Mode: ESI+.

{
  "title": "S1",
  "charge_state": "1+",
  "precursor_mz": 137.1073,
  "peakList": [[137.107, 999, "C8H13N2+ (precursor)"], [121.076, 10, "C7H9N2+"], [119.060, 20], [111.055, 83], [110.071, 14], [110.060, 12], [109.076, 63, "C6H9N2+"], [97.076, 69, "C5H9N2+"], [97.040, 17], [96.081, 49, "C6H10N+"], [96.068, 49], [96.056, 17], [95.060, 78, "C5H7N2+"], [94.065, 11, "C6H8N+"], [83.060, 12, "C4H7N2+"], [80.037, 8], [70.029, 10], [69.045, 12, "C3H5N2+"], [68.050, 36, "C4H6N+"], [56.050, 87, "C3H6N+"], [55.042, 37], [54.034, 47, "C3H4N+"]]
}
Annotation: The ion is C8H13N2+. It comes off at 10.5 min.

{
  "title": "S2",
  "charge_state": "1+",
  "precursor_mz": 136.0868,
  "peakList": [[136.087, 999, "C7H10N3+ (precursor)"], [134.071, 427], [119.060, 129, "C7H7N2+"], [109.076, 427, "C6H9N2+"], [108.068, 75, "C6H8N2+•"], [96.068, 279], [96.045, 32], [95.060, 446, "C5H7N2+"], [94.053, 265, "C5H6N2+•"], [93.045, 402, "C5H5N2+"], [84.032, 45], [81.045, 27, "C4H5N2+"], [77.882, 26], [68.050, 61, "C4H6N+"], [55.042, 62], [54.034, 156, "C3H4N+"]]
}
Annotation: The ion is C7H10N3+. It comes off at 10.6 min.

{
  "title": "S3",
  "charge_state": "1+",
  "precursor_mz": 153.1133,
  "peakList": [[153.114, 999, "C7H13N4+ (precursor)"], [136.039, 162], [126.066, 644], [125.082, 221, "C5H9N4+"], [124.086, 319, "C6H10N3+"], [112.087, 626, "C5H10N3+"], [112.076, 242], [111.092, 706, "C6H11N2+"], [111.079, 567], [111.067, 221, "C4H7N4+"], [110.071, 954, "C5H8N3+"], [95.060, 165, "C5H7N2+"], [83.060, 302, "C4H7N2+"], [71.061, 232, "C3H7N2+"], [70.065, 197, "C4H8N+"], [65.002, 116], [59.061, 266, "C2H7N2+"]]
}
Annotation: The ion is C7H13N4+. It comes off at 10.6 min.

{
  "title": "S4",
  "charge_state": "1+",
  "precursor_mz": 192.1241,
  "peakList": [[192.125, 104, "C9H14N5+ (precursor)"], [151.098, 70, "C7H11N4+"], [150.103, 42, "C8H12N3+"], [150.086, 125], [149.082, 999, "C7H9N4+"], [122.072, 92, "C6H8N3+"], [109.076, 66, "C6H9N2+"], [108.056, 44, "C5H6N3+"], [107.061, 75, "C6H7N2+"], [105.004, 152]]
}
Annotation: The ion is C9H14N5+. It comes off at 10.6 min.

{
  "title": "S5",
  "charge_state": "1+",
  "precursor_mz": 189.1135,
  "peakList": [[189.114, 297, "C10H13N4+ (precursor)"], [149.082, 224, "C7H9N4+"], [148.087, 779, "C8H10N3+"], [147.079, 91], [147.067, 66, "C7H7N4+"], [124.087, 73, "C6H10N3+"], [108.056, 52, "C5H6N3+"], [107.060, 999, "C6H7N2+"], [106.053, 88], [104.008, 230], [87.977, 155], [80.050, 116, "C5H6N+"], [67.029, 229, "C3H3N2+"], [66.034, 125, "C4H4N+"]]
}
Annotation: The ion is C10H13N4+. It comes off at 10.6 min.

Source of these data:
Study organism: Homo sapiens
Mass spectrometer: Q Exactive
Preparation in this study: DDA LC-MS/MS on Q Exactive; plasma (NIST SRM 1950) alone or spiked with PEG or swab extract.
Method: DDA, Q Exactive
Study: KendrickMassFilter EvaluationDataset PUBLIC
MassIVE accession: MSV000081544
